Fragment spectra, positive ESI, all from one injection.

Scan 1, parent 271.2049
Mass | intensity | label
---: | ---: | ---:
62.0603 | 253 | 
81.0699 | 258 | C6H9+
93.0699 | 178 | C7H9+
95.0855 | 227 | C7H11+
107.0855 | 227 | C8H11+
109.1009 | 254 | C8H13+
121.1008 | 361 | C9H13+
133.1012 | 281 | C10H13+
145.1012 | 190 | C11H13+
147.1166 | 295 | C11H15+
157.1010 | 573 | C12H13+
159.1168 | 381 | C12H15+
253.1947 | 999 | C19H25+ loss of H2O
271.2054 | 815 | C19H27O+ precursor
Assignment: Composition C19H27O+; not identified further. Likely class: Steroids and steroid derivatives. Eluted at 6.5 min.

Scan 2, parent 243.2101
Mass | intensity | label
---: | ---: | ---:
61.0108 | 75 | 
67.0546 | 63 | C5H7+
81.0698 | 58 | C6H9+
95.0854 | 297 | C7H11+
109.1010 | 70 | C8H13+
119.0854 | 63 | C9H11+
121.1006 | 85 | C9H13+
131.0856 | 104 | C10H11+
145.1013 | 124 | C11H13+ loss of C7H14
147.1163 | 102 | C11H15+ loss of C7H12
159.1165 | 75 | C12H15+ loss of C6H12
161.1322 | 119 | C12H17+ loss of C6H10
173.1320 | 97 | C13H17+ loss of C5H10
243.2100 | 999 | C18H27+ precursor
Assignment: Composition C18H27+; not identified further. Eluted at 6.9 min.
Structure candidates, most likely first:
  13% O=CC12CCCC1C1CCC3CCCCC3C1CC2 as [M+H-H2O]+
  7% octadeca-2,4,6,8-tetraenal, CCCCCCCCCC=CC=CC=CC=CC=O as [M+H-H2O]+
  6% C=C1CCC2C(C)(C)CCCC2(C)C1C=CC(C)=O as [M+H-H2O]+
  4% CC12CC=C3C4=C(CCCC4)CCC3C1CCC2 as [M+H]+
  70% none of these

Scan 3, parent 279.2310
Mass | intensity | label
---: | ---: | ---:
67.0545 | 724 | C5H7+
69.0701 | 356 | C5H9+
81.0699 | 999 | C6H9+
83.0856 | 244 | C6H11+
93.0697 | 341 | C7H9+
95.0853 | 942 | C7H11+
107.0855 | 245 | C8H11+
109.1011 | 384 | C8H13+
121.1011 | 341 | C9H13+
123.1166 | 199 | C9H15+
135.1166 | 331 | C10H15+
153.1270 | 267 | C10H17O+
261.2212 | 220 | C18H29O+ loss of H2O
279.2308 | 768 | C18H31O2+ precursor
Assignment: Composition C18H31O2+; not identified further. Likely class: Fatty Acyls. May be an in-source fragment. Eluted at 6.9 min.

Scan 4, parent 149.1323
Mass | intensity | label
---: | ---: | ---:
55.0546 | 51 | C4H7+ loss of C7H10
67.0545 | 118 | C5H7+ loss of C6H10
69.0700 | 97 | C5H9+ loss of C6H8
79.0543 | 173 | C6H7+ loss of C5H10
81.0700 | 344 | C6H9+ loss of C5H8
91.0541 | 54 | C7H7+ loss of C4H10
93.0698 | 721 | C7H9+ loss of C4H8
95.0854 | 38 | C7H11+ loss of C4H6
105.0697 | 34 | C8H9+ loss of C3H8
107.0854 | 501 | C8H11+ loss of C3H6
121.0285 | 131 | 
121.1010 | 303 | C9H13+ loss of C2H4
149.1324 | 999 | C11H17+ precursor
Assignment: Composition C11H17+; not identified further. Eluted at 7.0 min.

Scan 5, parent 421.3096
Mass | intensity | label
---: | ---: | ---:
95.0855 | 294 | C7H11+
109.1010 | 235 | C8H13+
119.0854 | 324 | C9H11+
121.1009 | 201 | C9H13+
145.1009 | 356 | C11H13+
159.1167 | 207 | C12H15+
161.1322 | 276 | C12H17+
173.1323 | 413 | C13H17+
175.1476 | 264 | C13H19+
185.1324 | 265 | C14H17+
187.1477 | 335 | C14H19+
199.1475 | 373 | C15H19+
201.1636 | 293 | C15H21+
421.3087 | 999 | C29H41O2+ precursor
Assignment: Composition C29H41O2+; not identified further. Eluted at 7.0 min.

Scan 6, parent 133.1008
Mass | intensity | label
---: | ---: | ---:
89.0018 | 73 | 
91.0541 | 160 | C7H7+ loss of C3H6
92.9002 | 25 | 
93.0697 | 20 | C7H9+ loss of C3H4
98.0070 | 27 | 
105.0697 | 429 | C8H9+ loss of C2H4
106.0730 | 22 | 
118.0777 | 34 | 
131.0852 | 85 | 
133.1009 | 999 | C10H13+ precursor
Assignment: Composition C10H13+; not identified further. Eluted at 7.1 min.

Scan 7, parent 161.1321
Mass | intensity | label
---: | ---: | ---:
69.0700 | 46 | C5H9+ loss of C7H8
91.0541 | 81 | C7H7+ loss of C5H10
93.0697 | 37 | C7H9+ loss of C5H8
105.0698 | 475 | C8H9+ loss of C4H8
111.9679 | 41 | 
119.0854 | 741 | C9H11+ loss of C3H6
119.9567 | 42 | 
120.0887 | 38 | 
133.1010 | 243 | C10H13+ loss of C2H4
161.1323 | 999 | C12H17+ precursor
Assignment: Composition C12H17+; not identified further. Eluted at 7.1 min.

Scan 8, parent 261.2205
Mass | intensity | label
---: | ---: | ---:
79.0547 | 188 | C6H7+
81.0699 | 327 | C6H9+
93.0702 | 293 | C7H9+
95.0853 | 458 | C7H11+
107.0860 | 211 | C8H11+
119.0857 | 199 | C9H11+
121.1011 | 467 | C9H13+
133.1013 | 175 | C10H13+
135.1173 | 312 | C10H15+
159.1173 | 204 | C12H15+
173.1324 | 170 | C13H17+ loss of C5H12O
187.1493 | 184 | 
243.2097 | 674 | C18H27+ loss of H2O
261.2212 | 999 | C18H29O+ precursor
Assignment: Composition C18H29O+; not identified further. Eluted at 7.1 min.

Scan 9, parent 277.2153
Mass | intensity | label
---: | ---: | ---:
67.0545 | 298 | C5H7+
79.0543 | 244 | C6H7+
81.0700 | 272 | C6H9+
83.0855 | 91 | C6H11+
93.0698 | 418 | C7H9+
95.0854 | 239 | C7H11+
107.0853 | 243 | C8H11+
121.1010 | 886 | C9H13+
135.1166 | 613 | C10H15+
147.1165 | 98 | C11H15+
149.1324 | 177 | C11H17+
159.1167 | 86 | C12H15+
259.2050 | 90 | C18H27O+ loss of H2O
277.2155 | 999 | C18H29O2+ precursor
Assignment: Composition C18H29O2+; not identified further. Likely class: Fatty Acyls. Eluted at 7.1 min.

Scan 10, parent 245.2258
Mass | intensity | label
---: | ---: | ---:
67.0545 | 171 | C5H7+
81.0700 | 192 | C6H9+
91.0541 | 313 | C7H7+
93.0696 | 140 | C7H9+
95.0853 | 219 | C7H11+
105.0698 | 241 | C8H9+
119.0853 | 404 | C9H11+
121.1010 | 176 | C9H13+
133.1009 | 609 | C10H13+
147.1166 | 281 | C11H15+ loss of C7H14
161.1322 | 315 | C12H17+ loss of C6H12
163.1475 | 137 | C12H19+ loss of C6H10
175.1479 | 196 | C13H19+ loss of C5H10
245.2259 | 999 | C18H29+ precursor
Assignment: Composition C18H29+; not identified further. Eluted at 7.2 min.

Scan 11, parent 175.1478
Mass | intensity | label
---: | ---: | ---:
81.0699 | 142 | C6H9+ loss of C7H10
91.0541 | 109 | C7H7+ loss of C6H12
92.8997 | 99 | 
93.0697 | 155 | C7H9+ loss of C6H10
95.0853 | 133 | C7H11+ loss of C6H8
105.0699 | 185 | C8H9+ loss of C5H10
107.0853 | 74 | C8H11+ loss of C5H8
119.0852 | 265 | C9H11+ loss of C4H8
132.0806 | 45 | 
133.1009 | 348 | C10H13+ loss of C3H6
133.9266 | 110 | 
147.1166 | 189 | C11H15+ loss of C2H4
151.9376 | 227 | 
175.1478 | 999 | C13H19+ precursor
Assignment: Composition C13H19+; not identified further. Eluted at 7.5 min.

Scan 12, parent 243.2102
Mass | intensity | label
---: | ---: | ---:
69.0699 | 59 | C5H9+
95.0853 | 83 | C7H11+
105.0692 | 66 | C8H9+
119.0856 | 74 | C9H11+
131.0856 | 223 | C10H11+
135.1161 | 85 | C10H15+
145.1014 | 192 | C11H13+ loss of C7H14
147.1170 | 78 | C11H15+ loss of C7H12
159.1169 | 229 | C12H15+ loss of C6H12
161.1320 | 62 | C12H17+ loss of C6H10
173.1323 | 273 | C13H17+ loss of C5H10
187.1488 | 70 | C14H19+ loss of C4H8
201.1631 | 66 | C15H21+ loss of C3H6
243.2105 | 999 | C18H27+ precursor
Assignment: Composition C18H27+; not identified further. Eluted at 7.5 min.
Structure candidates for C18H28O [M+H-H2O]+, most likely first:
  4% CCC=CCC=CCC=CC=CC(O)CC=CCC (in silico)
  3% CCC=CCC=CC=CC(O)CC=CCC=CCC (in silico)
  3% CCC=CCC=CCC=CCC=CC=CC(O)CC (in silico)
  90% none of these

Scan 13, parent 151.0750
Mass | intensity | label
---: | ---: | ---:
67.0546 | 124 | C5H7+ loss of C4H4O2
81.0336 | 46 | C5H5O+ loss of C4H6O
81.0698 | 76 | C6H9+ loss of C3H2O2
87.0041 | 44 | 
93.0697 | 23 | C7H9+ loss of C2H2O2
95.0489 | 17 | C6H7O+ loss of C3H4O
95.0854 | 264 | C7H11+ loss of C2O2
105.0696 | 51 | C8H9+ loss of CH2O2
109.0758 | 21 | 
109.1010 | 38 | 
110.0711 | 23 | 
123.0802 | 327 | C8H11O+ loss of CO
128.0189 | 19 | 
151.0753 | 999 | C9H11O2+ precursor
Assignment: Composition C9H11O2+; not identified further. Eluted at 7.5 min.
Structure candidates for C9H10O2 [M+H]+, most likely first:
  12% 2-Ethyl-4-(2-furanyl)-2-propenal, CCC(C=O)=Cc1ccco1
  6% 2-methyl-3-(3-methylfuran-2-yl)prop-2-enal, CC(C=O)=Cc1occc1C
  82% none of these

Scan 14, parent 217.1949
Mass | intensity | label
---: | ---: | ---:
81.0702 | 72 | C6H9+
93.0705 | 65 | C7H9+
95.0857 | 272 | C7H11+
105.0700 | 82 | C8H9+
107.0856 | 199 | C8H11+
109.1015 | 259 | C8H13+
119.0859 | 249 | C9H11+ loss of C7H14
121.1014 | 290 | C9H13+ loss of C7H12
123.1168 | 89 | C9H15+ loss of C7H10
133.1015 | 189 | C10H13+ loss of C6H12
147.1164 | 323 | C11H15+ loss of C5H10
161.1322 | 364 | C12H17+ loss of C4H8
175.1483 | 72 | C13H19+ loss of C3H6
217.1951 | 999 | C16H25+ precursor
Assignment: Composition C16H25+; not identified further. Eluted at 7.6 min.

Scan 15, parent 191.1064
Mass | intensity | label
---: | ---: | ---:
81.0698 | 24 | C6H9+
95.0852 | 60 | C7H11+ loss of C5H4O2
105.0695 | 24 | C8H9+ loss of C4H6O2
107.0855 | 61 | C8H11+ loss of C4H4O2
111.0439 | 40 | C6H7O2+ loss of C6H8
121.1012 | 93 | C9H13+ loss of C3H2O2
135.0802 | 170 | C9H11O+ loss of C3H4O
135.1164 | 58 | C10H15+ loss of C2O2
145.1009 | 69 | C11H13+ loss of CH2O2
149.0236 | 27 | 
163.1113 | 155 | C11H15O+ loss of CO
173.0957 | 94 | C12H13O+ loss of H2O
176.0828 | 107 | C11H12O2+•
191.1063 | 999 | C12H15O2+ precursor
Assignment: Composition C12H15O2+; not identified further. Eluted at 7.6 min.

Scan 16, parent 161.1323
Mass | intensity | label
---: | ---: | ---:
67.0545 | 43 | C5H7+ loss of C7H10
79.0543 | 41 | C6H7+ loss of C6H10
81.0700 | 74 | C6H9+ loss of C6H8
91.0541 | 167 | C7H7+ loss of C5H10
93.0698 | 57 | C7H9+ loss of C5H8
105.0698 | 348 | C8H9+ loss of C4H8
111.9681 | 52 | 
119.0854 | 532 | C9H11+ loss of C3H6
133.1010 | 356 | C10H13+ loss of C2H4
161.1323 | 999 | C12H17+ precursor
Assignment: Composition C12H17+; not identified further. Eluted at 7.9 min.

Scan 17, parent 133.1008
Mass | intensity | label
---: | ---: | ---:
89.0019 | 254 | 
90.0005 | 45 | 
91.0541 | 526 | C7H7+ loss of C3H6
92.9003 | 84 | 
98.0069 | 90 | 
105.0698 | 999 | C8H9+ loss of C2H4
117.9594 | 64 | 
131.0855 | 56 | 
133.1010 | 912 | C10H13+ precursor
Assignment: Composition C10H13+; not identified further. Eluted at 7.9 min.

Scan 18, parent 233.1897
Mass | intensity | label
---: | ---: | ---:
95.0854 | 248 | C7H11+
107.0852 | 281 | C8H11+
109.1011 | 310 | C8H13+
119.0853 | 223 | C9H11+
121.1009 | 443 | C9H13+
133.1012 | 227 | C10H13+
145.1007 | 215 | C11H13+ loss of C5H12O
159.1164 | 344 | C12H15+ loss of C4H10O
161.1324 | 316 | C12H17+ loss of C4H8O
173.1321 | 320 | C13H17+ loss of C3H8O
175.1480 | 415 | C13H19+ loss of C3H6O
189.1632 | 274 | C14H21+ loss of C2H4O
215.1791 | 999 | C16H23+ loss of H2O
233.1898 | 936 | C16H25O+ precursor
Assignment: Composition C16H25O+; not identified further. Eluted at 8.0 min.

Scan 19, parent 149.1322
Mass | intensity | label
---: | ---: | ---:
55.0547 | 36 | C4H7+ loss of C7H10
67.0544 | 91 | C5H7+ loss of C6H10
69.0700 | 92 | C5H9+ loss of C6H8
79.0543 | 196 | C6H7+ loss of C5H10
81.0699 | 330 | C6H9+ loss of C5H8
91.0539 | 51 | C7H7+ loss of C4H10
93.0698 | 666 | C7H9+ loss of C4H8
95.0854 | 38 | C7H11+ loss of C4H6
107.0853 | 572 | C8H11+ loss of C3H6
109.0760 | 35 | 
110.0842 | 33 | 
121.0281 | 200 | 
121.1007 | 289 | C9H13+ loss of C2H4
149.1322 | 999 | C11H17+ precursor
Assignment: Composition C11H17+; not identified further. Eluted at 8.0 min.

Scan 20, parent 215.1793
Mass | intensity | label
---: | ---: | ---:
57.0702 | 64 | C4H9+
93.0698 | 59 | C7H9+
107.0855 | 130 | C8H11+
109.1006 | 87 | C8H13+
119.0855 | 72 | C9H11+ loss of C7H12
121.1010 | 129 | C9H13+ loss of C7H10
131.0854 | 305 | C10H11+ loss of C6H12
133.1005 | 87 | C10H13+ loss of C6H10
133.9283 | 77 | 
145.1009 | 241 | C11H13+ loss of C5H10
151.9378 | 134 | 
159.1166 | 361 | C12H15+ loss of C4H8
173.1324 | 268 | C13H17+ loss of C3H6
215.1793 | 999 | C16H23+ precursor
Assignment: Composition C16H23+; not identified further. Eluted at 8.1 min.

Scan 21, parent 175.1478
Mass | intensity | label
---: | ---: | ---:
69.0701 | 83 | C5H9+
81.0700 | 54 | C6H9+ loss of C7H10
91.0541 | 33 | C7H7+ loss of C6H12
92.9002 | 29 | 
93.0699 | 34 | C7H9+ loss of C6H10
95.0853 | 72 | C7H11+ loss of C6H8
105.0697 | 107 | C8H9+ loss of C5H10
107.0854 | 33 | C8H11+ loss of C5H8
119.0854 | 564 | C9H11+ loss of C4H8
133.1010 | 388 | C10H13+ loss of C3H6
133.9272 | 37 | 
147.1167 | 85 | C11H15+ loss of C2H4
151.9379 | 73 | 
175.1479 | 999 | C13H19+ precursor
Assignment: Composition C13H19+; not identified further. Eluted at 8.1 min.
Structure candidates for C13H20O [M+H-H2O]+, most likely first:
  12% 2,5,5-trimethyl-1,3,6,7-tetrahydronaphthalen-2-ol, CC1(O)CC=C2C(=CCCC2(C)C)C1
  3% CC1=CC2=CC(O)CC(C)(C)C2CC1 (in silico)
  85% none of these

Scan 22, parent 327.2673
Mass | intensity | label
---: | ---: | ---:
95.0852 | 204 | C7H11+
107.0851 | 237 | C8H11+
109.1011 | 387 | C8H13+
119.0856 | 192 | C9H11+
121.1011 | 372 | C9H13+
139.1115 | 221 | C9H15O+
159.1172 | 204 | C12H15+
175.1474 | 272 | C13H19+
187.1479 | 209 | C14H19+
199.1484 | 192 | C15H19+
219.1747 | 210 | C15H23O+
269.2265 | 303 | C20H29+ loss of C3H6O
309.2563 | 507 | C23H33+ loss of H2O
327.2674 | 999 | C23H35O+ precursor
Assignment: Composition C23H35O+; not identified further. Eluted at 8.1 min.

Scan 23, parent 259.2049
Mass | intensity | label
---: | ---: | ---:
107.0853 | 790 | C8H11+
111.0803 | 898 | C7H11O+
121.1009 | 310 | C9H13+
133.1010 | 109 | C10H13+
139.1116 | 554 | C9H15O+
147.1166 | 181 | C11H15+
149.1322 | 348 | C11H17+
159.1166 | 108 | C12H15+
171.1166 | 114 | C13H15+ loss of C5H12O
185.1322 | 153 | C14H17+ loss of C4H10O
199.1473 | 115 | C15H19+ loss of C3H8O
201.1639 | 163 | C15H21+ loss of C3H6O
241.1945 | 999 | C18H25+ loss of H2O
259.2053 | 632 | C18H27O+ precursor
Assignment: Composition C18H27O+; not identified further. Eluted at 8.1 min.

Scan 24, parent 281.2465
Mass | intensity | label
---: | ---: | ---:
55.0546 | 429 | C4H7+
57.0702 | 583 | C4H9+
67.0545 | 571 | C5H7+
69.0701 | 999 | C5H9+
71.0857 | 384 | C5H11+
81.0699 | 842 | C6H9+
83.0855 | 966 | C6H11+
85.1012 | 474 | C6H13+
95.0853 | 919 | C7H11+
97.1011 | 658 | C7H13+
109.1011 | 549 | C8H13+
113.0961 | 365 | C7H13O+
121.1011 | 351 | C9H13+
147.1166 | 263 | C11H15+
Assignment: Composition C18H33O2+; not identified further. Likely class: Fatty Acyls. Eluted at 8.1 min.

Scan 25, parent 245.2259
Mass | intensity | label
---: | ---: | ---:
81.0698 | 205 | C6H9+
91.0542 | 236 | C7H7+
93.0698 | 174 | C7H9+
95.0854 | 203 | C7H11+
119.0853 | 280 | C9H11+
121.1007 | 149 | C9H13+
133.1009 | 440 | C10H13+
135.1168 | 144 | C10H15+
147.1165 | 230 | C11H15+ loss of C7H14
149.1323 | 216 | C11H17+ loss of C7H12
161.1322 | 276 | C12H17+ loss of C6H12
175.1483 | 201 | C13H19+ loss of C5H10
227.1794 | 188 | 
245.2261 | 999 | C18H29+ precursor
Assignment: Composition C18H29+; not identified further. Eluted at 8.1 min.

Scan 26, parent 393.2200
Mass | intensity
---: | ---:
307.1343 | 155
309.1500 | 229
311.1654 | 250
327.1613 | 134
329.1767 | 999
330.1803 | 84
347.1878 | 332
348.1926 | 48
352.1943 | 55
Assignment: Unknown. Eluted at 8.3 min.

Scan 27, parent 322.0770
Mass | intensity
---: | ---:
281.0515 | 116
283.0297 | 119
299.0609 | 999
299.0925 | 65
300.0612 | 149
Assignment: Unknown. Eluted at 8.4 min.

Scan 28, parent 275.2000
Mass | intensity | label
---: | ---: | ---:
70.8801 | 54 | 
88.0758 | 81 | 
95.0857 | 82 | C7H11+
107.0855 | 393 | C8H11+
109.1012 | 81 | C8H13+
119.0856 | 92 | C9H11+
121.1010 | 347 | C9H13+
229.1952 | 634 | C17H25+ loss of CH2O2
275.1996 | 999 | C18H27O2+ precursor
Assignment: Composition C18H27O2+; not identified further. Eluted at 8.4 min.

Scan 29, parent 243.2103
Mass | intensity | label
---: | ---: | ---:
95.0854 | 90 | C7H11+
109.1012 | 64 | C8H13+
119.0852 | 84 | C9H11+
121.1008 | 112 | C9H13+
131.0854 | 156 | C10H11+
133.1008 | 93 | C10H13+
135.1164 | 84 | C10H15+
145.1010 | 172 | C11H13+ loss of C7H14
147.1167 | 142 | C11H15+ loss of C7H12
159.1170 | 131 | C12H15+ loss of C6H12
161.1325 | 150 | C12H17+ loss of C6H10
173.1323 | 162 | C13H17+ loss of C5H10
187.1479 | 149 | C14H19+ loss of C4H8
243.2105 | 999 | C18H27+ precursor
Assignment: Composition C18H27+; not identified further. Eluted at 8.5 min.

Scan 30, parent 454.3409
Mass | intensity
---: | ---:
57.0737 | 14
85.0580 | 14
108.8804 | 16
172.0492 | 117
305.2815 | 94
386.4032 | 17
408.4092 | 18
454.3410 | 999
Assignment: Not annotated. Eluted at 8.5 min.

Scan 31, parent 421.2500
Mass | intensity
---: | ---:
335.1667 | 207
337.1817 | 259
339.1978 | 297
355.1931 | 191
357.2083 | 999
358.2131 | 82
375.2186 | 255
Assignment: Unknown. Eluted at 8.9 min.

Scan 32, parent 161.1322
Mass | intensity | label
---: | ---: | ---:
67.0544 | 64 | C5H7+ loss of C7H10
79.0544 | 117 | C6H7+ loss of C6H10
81.0702 | 99 | C6H9+ loss of C6H8
91.0542 | 180 | C7H7+ loss of C5H10
93.0696 | 64 | C7H9+ loss of C5H8
95.0852 | 52 | C7H11+ loss of C5H6
105.0698 | 308 | C8H9+ loss of C4H8
111.9682 | 99 | 
119.0854 | 479 | C9H11+ loss of C3H6
133.1010 | 430 | C10H13+ loss of C2H4
161.1322 | 999 | C12H17+ precursor
Assignment: Composition C12H17+; not identified further. Eluted at 8.9 min.

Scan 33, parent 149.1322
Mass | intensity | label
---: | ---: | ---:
67.0546 | 113 | C5H7+ loss of C6H10
69.0703 | 120 | C5H9+ loss of C6H8
79.0543 | 249 | C6H7+ loss of C5H10
81.0698 | 444 | C6H9+ loss of C5H8
91.0544 | 56 | C7H7+ loss of C4H10
93.0697 | 808 | C7H9+ loss of C4H8
107.0602 | 72 | 
107.0853 | 679 | C8H11+ loss of C3H6
109.0763 | 143 | 
110.0842 | 104 | 
121.0285 | 133 | 
121.0765 | 49 | 
121.1012 | 238 | C9H13+ loss of C2H4
149.1323 | 999 | C11H17+ precursor
Assignment: Composition C11H17+; not identified further. Eluted at 8.9 min.

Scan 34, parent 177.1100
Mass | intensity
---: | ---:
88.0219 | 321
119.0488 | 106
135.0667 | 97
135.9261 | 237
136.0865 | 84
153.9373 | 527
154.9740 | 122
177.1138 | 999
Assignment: No annotation. Eluted at 8.9 min.

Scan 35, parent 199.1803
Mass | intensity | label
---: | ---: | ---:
74.0965 | 999 | C4H12N+
83.0857 | 52 | C6H11+
91.0538 | 195 | C7H7+
100.0755 | 334 | C5H10NO+ loss of C6H13N
115.9645 | 42 | 
117.9590 | 212 | 
158.1543 | 60 | C9H20NO+ loss of C2H3N
199.1801 | 324 | C11H23N2O+ precursor
Assignment: C11H23N2O+; most likely C11H22N2O as [M+H]+. No structure assigned. Likely class: Organic carbonic acids and derivatives. Eluted at 9.0 min.
Structure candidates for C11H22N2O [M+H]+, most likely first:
  38% 3-cyclohexyl-1,1-diethylurea, CCN(CC)C(=O)NC1CCCCC1
  62% none of these

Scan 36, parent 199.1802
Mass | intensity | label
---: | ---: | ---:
74.0966 | 999 | C4H12N+
100.0757 | 289 | C5H10NO+ loss of C6H13N
115.9638 | 45 | 
117.9587 | 42 | 
199.1801 | 217 | C11H23N2O+ precursor
Assignment: C11H23N2O+; most likely C11H22N2O as [M+H]+. No structure assigned. Likely class: Organic carbonic acids and derivatives. Eluted at 9.5 min.
Structure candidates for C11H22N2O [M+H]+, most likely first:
  20% 3-cyclohexyl-1,1-diethylurea, CCN(CC)C(=O)NC1CCCCC1
  80% none of these

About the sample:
Sample origin: Mus musculus
Acquired on: Q Exactive
Latitude and longitude as deposited: 42.06 N, 87.67 W
Sleep: ad libitum
Material: stool
Treatment: BBS (control)
Method: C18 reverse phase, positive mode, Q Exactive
Strain: C57BL/6N
Time: pre sleep deprivation
Extract: methanol-water (1:1)
Data set: ONR Primary - Stool
Keywords: sleep, GNPS, ONR, Stool, Metabolomics
MassIVE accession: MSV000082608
